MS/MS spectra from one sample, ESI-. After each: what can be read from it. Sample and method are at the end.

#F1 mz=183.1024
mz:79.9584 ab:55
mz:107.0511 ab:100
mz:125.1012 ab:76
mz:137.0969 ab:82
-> Composition C10H15O3-; not identified further. Estimated probability 0.98. RT = 4.1 min Energy setting: 15.
Assigned peaks: m/z 137.0969 C9H13O- loss of CH2O2 | m/z 107.0511 C7H7O- loss of C3H8O2

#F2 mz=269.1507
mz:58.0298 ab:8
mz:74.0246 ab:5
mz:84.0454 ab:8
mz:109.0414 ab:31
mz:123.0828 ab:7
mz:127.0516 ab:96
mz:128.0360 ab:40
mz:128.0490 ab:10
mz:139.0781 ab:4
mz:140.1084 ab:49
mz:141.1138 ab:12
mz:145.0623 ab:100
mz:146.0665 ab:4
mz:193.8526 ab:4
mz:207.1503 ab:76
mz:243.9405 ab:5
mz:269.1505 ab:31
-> Composition C13H21N2O4-; not identified further. Estimated probability 1.00. RT = 4.5 min Energy setting: 15.
Assigned peaks: m/z 269.1505 C13H21N2O4- precursor | m/z 207.1503 C12H19N2O- loss of CH2O3 | m/z 145.0623 C5H9N2O3- | m/z 140.1084 C8H14NO- | m/z 128.0360 C5H6NO3- | m/z 127.0516 C5H7N2O2- | m/z 123.0828 C8H11O- | m/z 109.0414 C5H5N2O- | m/z 84.0454 C4H6NO- | m/z 74.0246 C2H4NO2- | m/z 58.0298 C2H4NO-

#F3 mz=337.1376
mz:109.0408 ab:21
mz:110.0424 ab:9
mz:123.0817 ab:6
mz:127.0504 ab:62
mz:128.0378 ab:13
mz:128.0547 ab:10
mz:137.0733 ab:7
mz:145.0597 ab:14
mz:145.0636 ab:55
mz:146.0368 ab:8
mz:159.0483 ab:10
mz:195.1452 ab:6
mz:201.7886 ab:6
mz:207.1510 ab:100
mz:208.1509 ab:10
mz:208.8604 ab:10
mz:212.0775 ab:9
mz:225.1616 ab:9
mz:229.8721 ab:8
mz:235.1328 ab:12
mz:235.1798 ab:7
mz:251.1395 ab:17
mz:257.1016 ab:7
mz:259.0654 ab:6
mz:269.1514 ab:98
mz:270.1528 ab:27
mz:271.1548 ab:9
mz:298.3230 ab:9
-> Likely formula C13H22N2O4 ([M-H+HCOONa]-, ion C14H22N2NaO6-). This ion alone may not settle the call. Estimated probability 0.93. RT = 4.5 min Energy setting: 15.
Assigned peaks: m/z 269.1514 C13H21N2O4- loss of CHNaO2 | m/z 235.1328 C12H20NaO3- | m/z 225.1616 C12H21N2O2- | m/z 207.1510 C12H19N2O- | m/z 145.0636 C8H10NaO- | m/z 145.0597 C3H10N2NaO3- | m/z 137.0733 C7H9N2O- | m/z 123.0817 C8H11O- | m/z 109.0408 C5H5N2O-

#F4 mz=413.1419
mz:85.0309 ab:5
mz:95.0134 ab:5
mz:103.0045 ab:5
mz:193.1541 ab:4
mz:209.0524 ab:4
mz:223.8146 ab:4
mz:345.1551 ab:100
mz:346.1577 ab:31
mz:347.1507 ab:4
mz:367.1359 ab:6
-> Composition C17H26NaO10-; not identified further. This ion alone may not settle the call. Estimated probability 0.97. RT = 4.7 min Energy setting: 15.
Assigned peaks: m/z 367.1359 C16H24NaO8- loss of CH2O2 | m/z 103.0045 C3H3O4- | m/z 95.0134 C5H3O2- | m/z 85.0309 C4H5O2-

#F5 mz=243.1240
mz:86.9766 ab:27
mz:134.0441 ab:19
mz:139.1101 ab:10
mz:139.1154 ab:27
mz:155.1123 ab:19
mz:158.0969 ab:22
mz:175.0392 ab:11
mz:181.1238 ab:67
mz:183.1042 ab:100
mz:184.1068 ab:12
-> Composition C12H19O5-; not identified further. Estimated probability 0.92. RT = 5.0 min Energy setting: 15.
Assigned peaks: m/z 183.1042 C10H15O3- loss of C2H4O2 | m/z 181.1238 C11H17O2- loss of CH2O3

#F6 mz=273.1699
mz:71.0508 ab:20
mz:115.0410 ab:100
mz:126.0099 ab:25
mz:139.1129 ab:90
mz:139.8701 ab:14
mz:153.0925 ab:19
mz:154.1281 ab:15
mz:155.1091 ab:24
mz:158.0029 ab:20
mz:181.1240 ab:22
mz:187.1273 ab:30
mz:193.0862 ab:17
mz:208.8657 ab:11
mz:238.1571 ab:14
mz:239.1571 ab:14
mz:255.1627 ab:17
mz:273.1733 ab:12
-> Composition C14H25O5-; not identified further. Estimated probability 0.94. RT = 5.5 min Energy setting: 15.
Assigned peaks: m/z 273.1733 C14H25O5- precursor | m/z 255.1627 C14H23O4- loss of H2O | m/z 193.0862 C11H13O3- loss of C3H12O2 | m/z 181.1240 C11H17O2- loss of C3H8O3 | m/z 155.1091 C9H15O2- | m/z 153.0925 C9H13O2- | m/z 139.1129 C9H15O- | m/z 115.0410 C5H7O3- | m/z 71.0508 C4H7O-

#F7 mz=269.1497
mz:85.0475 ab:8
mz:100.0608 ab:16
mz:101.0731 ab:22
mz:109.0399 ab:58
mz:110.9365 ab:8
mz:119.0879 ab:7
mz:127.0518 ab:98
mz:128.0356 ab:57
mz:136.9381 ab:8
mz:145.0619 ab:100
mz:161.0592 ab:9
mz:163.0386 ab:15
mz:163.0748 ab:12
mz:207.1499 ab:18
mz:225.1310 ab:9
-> Likely formula C13H22N2O4 ([M-H]-, ion C13H21N2O4-). Estimated probability 0.94. RT = 6.0 min Energy setting: 15.
Assigned peaks: m/z 207.1499 C12H19N2O- loss of CH2O3 | m/z 145.0619 C5H9N2O3- | m/z 128.0356 C5H6NO3- | m/z 127.0518 C5H7N2O2- | m/z 119.0879 C9H11- | m/z 109.0399 C5H5N2O- | m/z 101.0731 C4H9N2O-

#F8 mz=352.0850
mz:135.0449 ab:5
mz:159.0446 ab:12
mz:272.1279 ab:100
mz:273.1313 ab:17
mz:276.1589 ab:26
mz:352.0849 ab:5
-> Likely formula C16H19NO6S ([M-H]-, ion C16H18NO6S-). Estimated probability 0.95. RT = 6.5 min Energy setting: 15.
Assigned peaks: m/z 352.0849 C16H18NO6S- precursor | m/z 272.1279 C16H18NO3- loss of SO3 | m/z 159.0446 C10H7O2- | m/z 135.0449 C8H7O2-

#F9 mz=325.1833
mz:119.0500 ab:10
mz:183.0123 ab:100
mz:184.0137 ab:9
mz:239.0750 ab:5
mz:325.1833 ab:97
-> Likely formula C18H30O3S ([M-H]-, ion C18H29O3S-). Estimated probability 0.97. RT = 8.1 min Energy setting: 15.
Assigned peaks: m/z 325.1833 C18H29O3S- precursor | m/z 239.0750 C12H15O3S- loss of C6H14 | m/z 183.0123 C8H7O3S- | m/z 119.0500 C8H7O-
Structure candidates for C18H30O3S [M-H]-, most likely first: 4-dodecan-6-ylbenzenesulfonic acid, CCCCCCC(CCCCC)c1ccc(S(=O)(=O)O)cc1: 24% | 4-dodecan-3-ylbenzenesulfonic acid, CCCCCCCCCC(CC)c1ccc(S(=O)(=O)O)cc1: 13% | 4-dodecan-5-ylbenzenesulfonic acid, CCCCCCCC(CCCC)c1ccc(S(=O)(=O)O)cc1: 11% | Dodecylbenzenesulfonic acid, CCCCCCCCCCCCc1ccc(S(=O)(=O)O)cc1: 5% | 4-dodecan-4-ylbenzenesulfonic acid, CCCCCCCCC(CCC)c1ccc(S(=O)(=O)O)cc1: 4% | something else: 43%

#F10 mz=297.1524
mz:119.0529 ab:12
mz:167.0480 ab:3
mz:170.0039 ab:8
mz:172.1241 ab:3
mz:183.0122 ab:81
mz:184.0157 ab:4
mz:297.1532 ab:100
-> Likely formula C16H26O3S ([M-H]-, ion C16H25O3S-). Class: Benzene and substituted derivatives. Estimated probability 0.97. RT = 10.9 min Energy setting: 15.
Assigned peaks: m/z 297.1532 C16H25O3S- precursor | m/z 183.0122 C8H7O3S- | m/z 119.0529 C5H11OS-
Structure candidates for C16H26O3S [M-H]-, most likely first: 4-decan-3-ylbenzenesulfonic acid, CCCCCCCC(CC)c1ccc(S(=O)(=O)O)cc1: 18% | 4-decan-2-ylbenzenesulfonic acid, CCCCCCCCC(C)c1ccc(S(=O)(=O)O)cc1: 7% | 4-decylbenzenesulfonic acid, CCCCCCCCCCc1ccc(S(=O)(=O)O)cc1: 5% | 4-decan-5-ylbenzenesulfonic acid, CCCCCC(CCCC)c1ccc(S(=O)(=O)O)cc1: 4% | C10-LAS, CCCCCCC(CCC)c1ccc(S(=O)(=O)O)cc1: 4% | something else: 62%

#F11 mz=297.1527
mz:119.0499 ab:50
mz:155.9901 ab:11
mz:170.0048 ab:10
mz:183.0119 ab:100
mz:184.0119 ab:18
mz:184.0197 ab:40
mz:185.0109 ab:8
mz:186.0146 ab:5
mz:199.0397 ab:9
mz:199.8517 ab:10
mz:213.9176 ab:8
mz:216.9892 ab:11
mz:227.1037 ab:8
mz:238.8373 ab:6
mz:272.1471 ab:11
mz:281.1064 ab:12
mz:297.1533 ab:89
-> Likely formula C16H26O3S ([M-H]-, ion C16H25O3S-). Estimated probability 0.93. RT = 11.8 min Energy setting: 15.
Assigned peaks: m/z 297.1533 C16H25O3S- precursor | m/z 183.0119 C8H7O3S- | m/z 119.0499 C8H7O-
Structure candidates for C16H26O3S [M-H]-, most likely first: 4-decan-5-ylbenzenesulfonic acid, CCCCCC(CCCC)c1ccc(S(=O)(=O)O)cc1: 13% | 4-decan-3-ylbenzenesulfonic acid, CCCCCCCC(CC)c1ccc(S(=O)(=O)O)cc1: 4% | C10-LAS, CCCCCCC(CCC)c1ccc(S(=O)(=O)O)cc1: 4% | something else: 79%

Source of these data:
Instrument: Waters SYNAPT G2-S
